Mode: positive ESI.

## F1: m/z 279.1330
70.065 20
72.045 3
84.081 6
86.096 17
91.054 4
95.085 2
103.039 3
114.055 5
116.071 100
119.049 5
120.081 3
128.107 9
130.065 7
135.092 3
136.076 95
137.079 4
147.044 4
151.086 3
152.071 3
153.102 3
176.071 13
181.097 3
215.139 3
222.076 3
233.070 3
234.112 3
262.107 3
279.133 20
[M+H]+ of C14H18N2O4. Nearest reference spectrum tyrosyl-proline, NC(Cc1ccc(O)cc1)C(=O)N1CCCC1C(=O)O; the fit is partial, so an isomer is as likely. Class: Organic acids and derivatives > Carboxylic acids and derivatives. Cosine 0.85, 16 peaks. Elutes at 0.7 min.
Peaks: 70.065: C4H8N+; 84.081: C5H10N+ (loss of C9H9NO4); 86.096: C5H12N+ (loss of C9H7NO4); 91.054: C7H7+ (loss of C7H12N2O4); 114.055: C5H8NO2+ (loss of C9H11NO2); 116.071: C5H10NO2+ (loss of C9H9NO2); 119.049: C8H7O+ (loss of C6H12N2O3); 120.081: C8H10N+ (loss of C6H9NO4); 136.076: C8H10NO+ (loss of C6H9NO3); 147.044: C9H7O2+ (loss of C5H12N2O2); 234.112: C13H16NO3+ (loss of CH3NO); 262.107: C14H16NO4+ (loss of NH3); 279.133: C14H19N2O4+ (precursor)

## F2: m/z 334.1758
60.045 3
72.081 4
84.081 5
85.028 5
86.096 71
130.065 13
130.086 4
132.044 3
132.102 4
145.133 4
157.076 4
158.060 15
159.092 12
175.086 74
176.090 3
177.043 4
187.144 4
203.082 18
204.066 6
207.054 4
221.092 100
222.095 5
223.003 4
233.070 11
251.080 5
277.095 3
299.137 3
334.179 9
Likely formula C17H23N3O4 ([M+H]+, ion C17H24N3O4+). Estimated probability 0.95. Elutes at 0.7 min.
Structure candidates for C17H23N3O4 [M+H]+, most likely first: CC(C)CC(N)C(=O)NC(CC1C(=O)Nc2ccccc21)C(=O)O (in silico) 11%; other 89%
Peaks: 84.081: C5H10N+; 85.028: C4H5O2+; 86.096: C5H12N+; 130.065: C9H8N+; 130.086: C6H12NO2+; 132.102: C6H14NO2+; 157.076: C10H9N2+ (loss of C7H15NO4); 158.060: C10H8NO+ (loss of C7H16N2O3); 159.092: C10H11N2+ (loss of C7H13NO4); 175.086: C10H11N2O+ (loss of C7H13NO3); 203.082: C11H11N2O2+ (loss of C6H13NO2); 204.066: C11H10NO3+ (loss of C6H14N2O); 221.092: C11H13N2O3+ (loss of C6H11NO); 233.070: C12H11NO4+•; 334.179: C17H24N3O4+ (precursor)

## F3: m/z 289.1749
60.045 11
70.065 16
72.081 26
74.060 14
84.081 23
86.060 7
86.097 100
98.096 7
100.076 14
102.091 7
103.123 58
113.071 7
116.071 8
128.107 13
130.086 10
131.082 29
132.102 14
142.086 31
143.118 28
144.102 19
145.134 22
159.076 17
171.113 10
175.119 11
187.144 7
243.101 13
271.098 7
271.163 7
Ion formula probably C13H25N2O5+. Class: Carboxylic acids and derivatives. Estimated probability 0.83. Elutes at 0.7 min.
Peaks: 60.045: C2H6NO+; 70.065: C4H8N+; 72.081: C4H10N+; 74.060: C3H8NO+; 84.081: C5H10N+; 86.060: C4H8NO+; 86.097: C5H12N+; 98.096: C6H12N+ (loss of C7H13NO5); 100.076: C5H10NO+ (loss of C8H15NO4); 102.091: C5H12NO+ (loss of C8H13NO4); 103.123: C5H15N2+ (loss of C8H10O5); 113.071: C5H9N2O+ (loss of C8H16O4); 116.071: C5H10NO2+ (loss of C8H15NO3); 128.107: C7H14NO+ (loss of C6H11NO4); 130.086: C6H12NO2+ (loss of C7H13NO3); 131.082: C5H11N2O2+ (loss of C8H14O3); 132.102: C6H14NO2+ (loss of C7H11NO3); 142.086: C7H12NO2+ (loss of C6H13NO3); 143.118: C7H15N2O+ (loss of C6H10O4); 144.102: C7H14NO2+ (loss of C6H11NO3); 145.134: C7H17N2O+ (loss of C6H8O4); 159.076: C6H11N2O3+ (loss of C7H14O2); 171.113: C8H15N2O2+ (loss of C5H10O3); 187.144: C9H19N2O2+ (loss of C4H6O3)

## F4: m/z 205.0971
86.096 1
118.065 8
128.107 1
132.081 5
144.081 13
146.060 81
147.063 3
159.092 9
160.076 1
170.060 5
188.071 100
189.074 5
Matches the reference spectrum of Tryptophan. Formula C11H12N2O2, ion [M+H]+, structure c1ccc2c(CC(N)C(=O)O)c[nH]c2c1. Ambiguous: O=C(O)CNCc1c[nH]c2ccccc12 fits too. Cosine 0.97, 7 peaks. Elutes at 0.7 min.
Peaks: 118.065: C8H8N+ (loss of C3H5NO2); 132.081: C9H10N+ (loss of C2H3NO2); 144.081: C10H10N+ (loss of CH3NO2); 146.060: C9H8NO+ (loss of C2H5NO); 159.092: C10H11N2+ (loss of CH2O2); 160.076: C10H10NO+ (loss of CH3NO); 170.060: C11H8NO+ (loss of H2O + NH3); 188.071: C11H10NO2+ (loss of NH3)

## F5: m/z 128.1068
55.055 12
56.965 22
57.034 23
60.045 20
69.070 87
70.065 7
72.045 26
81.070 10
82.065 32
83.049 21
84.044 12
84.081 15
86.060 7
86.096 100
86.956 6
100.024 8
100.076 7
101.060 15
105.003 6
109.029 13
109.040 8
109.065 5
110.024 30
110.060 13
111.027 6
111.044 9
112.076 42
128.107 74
The ion is C7H14NO+. Estimated probability 0.99. Elutes at 0.8 min.
Peaks: 55.055: C4H7+ (loss of C3H7NO); 57.034: C3H5O+ (loss of C4H9N); 60.045: C2H6NO+ (loss of C5H8); 69.070: C5H9+ (loss of C2H5NO); 70.065: C4H8N+ (loss of C3H6O); 72.045: C3H6NO+ (loss of C4H8); 81.070: C6H9+ (loss of CH5NO); 82.065: C5H8N+ (loss of C2H6O); 83.049: C5H7O+ (loss of C2H7N); 84.044: C4H6NO+ (loss of C3H8); 84.081: C5H10N+ (loss of C2H4O); 86.060: C4H8NO+ (loss of C3H6); 86.096: C5H12N+ (loss of C2H2O); 100.076: C5H10NO+ (loss of C2H4); 112.076: C6H10NO+ (loss of CH4); 128.107: C7H14NO+ (precursor)

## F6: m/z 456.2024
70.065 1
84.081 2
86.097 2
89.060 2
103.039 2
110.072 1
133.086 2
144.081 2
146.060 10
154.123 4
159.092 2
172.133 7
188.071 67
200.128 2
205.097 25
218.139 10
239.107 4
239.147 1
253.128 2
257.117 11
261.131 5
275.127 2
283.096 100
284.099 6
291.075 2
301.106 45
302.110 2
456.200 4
No annotation. Elutes at 0.9 min.

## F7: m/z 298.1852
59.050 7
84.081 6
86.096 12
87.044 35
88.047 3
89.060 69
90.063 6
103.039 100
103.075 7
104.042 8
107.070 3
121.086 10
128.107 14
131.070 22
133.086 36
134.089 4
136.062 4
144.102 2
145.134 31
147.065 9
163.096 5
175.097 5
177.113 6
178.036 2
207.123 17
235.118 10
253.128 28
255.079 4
Likely formula C12H24O7 ([M+NH4]+, ion C12H28NO7+). Class: Carboxylic acids and derivatives. Estimated probability 0.93. Elutes at 0.9 min.
Structure candidates for C12H24O7 [M+NH4]+, most likely first: CCOC(=O)COCCOCCOCCOCCO 48%; other 52%
Peaks: 59.050: C3H7O+; 87.044: C4H7O2+; 89.060: C4H9O2+; 103.039: C4H7O3+ (loss of C8H21NO4); 103.075: C5H11O2+ (loss of C7H17NO5); 131.070: C6H11O3+ (loss of C6H17NO4); 147.065: C6H11O4+ (loss of C6H17NO3); 163.096: C7H15O4+ (loss of C5H13NO3); 177.113: C8H17O4+ (loss of C4H11NO3); 207.123: C9H19O5+ (loss of C3H9NO2); 235.118: C10H19O6+ (loss of C2H9NO); 253.128: C10H21O7+ (loss of C2H7N)

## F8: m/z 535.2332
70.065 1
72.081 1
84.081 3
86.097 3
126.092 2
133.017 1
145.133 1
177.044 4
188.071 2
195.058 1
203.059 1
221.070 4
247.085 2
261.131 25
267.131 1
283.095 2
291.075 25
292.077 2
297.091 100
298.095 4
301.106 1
Unknown. Elutes at 0.9 min.

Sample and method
Source: Homo sapiens
MS platform: Q Exactive
Study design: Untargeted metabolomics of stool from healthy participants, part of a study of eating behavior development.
Clinical group: healthy
Material: stool
Extract: ethanol-water (9:1)
Method: C18 RP-UHPLC, Q Exactive, positive mode
Data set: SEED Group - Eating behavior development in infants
Keywords: Metabolomics
Repository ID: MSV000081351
